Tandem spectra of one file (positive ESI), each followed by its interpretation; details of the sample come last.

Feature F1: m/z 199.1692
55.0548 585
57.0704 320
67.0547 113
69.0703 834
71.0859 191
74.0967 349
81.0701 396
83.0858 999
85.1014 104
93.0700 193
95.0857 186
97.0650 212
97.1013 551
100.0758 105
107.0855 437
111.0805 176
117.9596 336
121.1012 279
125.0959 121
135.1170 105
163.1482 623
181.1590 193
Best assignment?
The ion is C12H23O2+. Retention 501 s.
Peak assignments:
181.1590 C12H21O+
163.1482 C12H19+
135.1170 C10H15+
125.0959 C8H13O+
121.1012 C9H13+
111.0805 C7H11O+
107.0855 C8H11+
97.1013 C7H13+
97.0650 C6H9O+
95.0857 C7H11+
93.0700 C7H9+
85.1014 C6H13+
83.0858 C6H11+
81.0701 C6H9+
71.0859 C5H11+
69.0703 C5H9+
67.0547 C5H7+
57.0704 C4H9+
55.0548 C4H7+
Ranked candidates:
5-Dodecanolide, CCCCCCCC1CCCC(=O)O1 as [M+H]+, p=30%
3-hydroxylauric acid, CCCCCCCCCC(O)CC(=O)O as [M+H-H2O]+, p=3%
not listed, p=67%

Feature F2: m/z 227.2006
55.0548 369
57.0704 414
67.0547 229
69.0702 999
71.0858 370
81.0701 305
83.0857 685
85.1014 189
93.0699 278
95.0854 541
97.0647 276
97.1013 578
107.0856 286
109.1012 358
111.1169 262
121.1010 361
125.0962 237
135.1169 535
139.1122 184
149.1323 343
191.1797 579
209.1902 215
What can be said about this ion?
The ion is C14H27O2+. Retention 501 s.
Peak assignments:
209.1902 C14H25O+
191.1797 C14H23+
149.1323 C11H17+
139.1122 C9H15O+
125.0962 C8H13O+
121.1010 C9H13+
111.1169 C8H15+
109.1012 C8H13+
107.0856 C8H11+
97.1013 C7H13+
97.0647 C6H9O+
95.0854 C7H11+
93.0699 C7H9+
85.1014 C6H13+
83.0857 C6H11+
81.0701 C6H9+
71.0858 C5H11+
69.0702 C5H9+
67.0547 C5H7+
57.0704 C4H9+
55.0548 C4H7+

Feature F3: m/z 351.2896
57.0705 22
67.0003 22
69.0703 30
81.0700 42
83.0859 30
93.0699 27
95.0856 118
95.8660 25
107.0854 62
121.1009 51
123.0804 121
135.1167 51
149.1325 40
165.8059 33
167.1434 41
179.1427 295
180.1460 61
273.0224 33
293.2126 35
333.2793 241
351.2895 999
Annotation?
The ion is C22H39O3+. Retention 510 s.
Peak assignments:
351.2895 precursor
333.2793 C22H37O2+
179.1427 C12H19O+
167.1434 C11H19O+
149.1325 C11H17+
135.1167 C10H15+
123.0804 C8H11O+
121.1009 C9H13+
107.0854 C8H11+
95.0856 C7H11+
93.0699 C7H9+
83.0859 C6H11+
81.0700 C6H9+
69.0703 C5H9+
57.0705 C4H9+

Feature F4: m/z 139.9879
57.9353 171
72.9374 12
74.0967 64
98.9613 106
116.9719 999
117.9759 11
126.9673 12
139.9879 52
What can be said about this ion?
Unassigned. Retention 518 s.

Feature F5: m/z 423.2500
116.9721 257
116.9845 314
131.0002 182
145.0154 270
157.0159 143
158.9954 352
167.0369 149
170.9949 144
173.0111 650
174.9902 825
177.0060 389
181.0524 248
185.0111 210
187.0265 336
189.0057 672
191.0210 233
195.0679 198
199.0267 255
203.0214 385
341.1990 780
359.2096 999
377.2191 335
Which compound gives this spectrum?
No confident match or formula. Retention 529 s.

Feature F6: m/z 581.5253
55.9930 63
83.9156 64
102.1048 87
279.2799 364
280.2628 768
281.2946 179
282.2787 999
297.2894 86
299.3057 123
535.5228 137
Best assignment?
Ion formula probably C35H69N2O4+. Retention 572 s.
Peak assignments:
299.3057 C18H39N2O+
297.2894 C18H37N2O+
282.2787 C18H36NO+
281.2946 C18H37N2+
280.2628 C18H34NO+
279.2799 C18H35N2+

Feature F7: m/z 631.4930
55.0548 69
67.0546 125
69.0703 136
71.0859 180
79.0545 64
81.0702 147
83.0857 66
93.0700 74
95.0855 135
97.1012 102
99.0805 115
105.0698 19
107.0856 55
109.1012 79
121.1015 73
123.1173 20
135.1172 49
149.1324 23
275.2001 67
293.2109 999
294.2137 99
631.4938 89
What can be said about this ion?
C39H67O6+ fits the precursor and fragments; [M+H]+ of C39H66O6. Structure not assigned. Retention 587 s.
Peak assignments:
631.4938 precursor
293.2109 C18H29O3+
275.2001 C18H27O2+
135.1172 C10H15+
121.1015 C9H13+
109.1012 C8H13+
107.0856 C8H11+
99.0805 C6H11O+
97.1012 C7H13+
95.0855 C7H11+
93.0700 C7H9+
83.0857 C6H11+
81.0702 C6H9+
79.0545 C6H7+
71.0859 C5H11+
69.0703 C5H9+
67.0546 C5H7+
55.0548 C4H7+

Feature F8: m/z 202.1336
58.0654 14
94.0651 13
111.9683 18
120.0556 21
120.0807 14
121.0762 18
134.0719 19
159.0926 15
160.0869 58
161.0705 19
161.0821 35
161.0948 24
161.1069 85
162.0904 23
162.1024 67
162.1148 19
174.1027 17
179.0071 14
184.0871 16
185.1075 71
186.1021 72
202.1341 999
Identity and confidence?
Ion formula probably C12H16N3+. Retention 707 s.
Peak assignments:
202.1341 precursor
186.1021 C11H12N3+
185.1075 C12H13N2+
174.1027 C10H12N3+
162.1148 C10H14N2+•
162.1024 C9H12N3+
161.1069 C10H13N2+
161.0948 C9H11N3+•
160.0869 C9H10N3+
159.0926 C10H11N2+
134.0719 C7H8N3+
121.0762 C7H9N2+
120.0807 C8H10N+
120.0556 C6H6N3+
94.0651 C6H8N+
58.0654 C3H8N+

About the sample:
Species: Mus musculus
Instrument: Q Exactive
Preparation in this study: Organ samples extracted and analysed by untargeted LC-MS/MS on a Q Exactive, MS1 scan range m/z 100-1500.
This injection: sex: female
Title: ABX 3D Mouse Plates 22-28
Tags: 3DMouse
Accession: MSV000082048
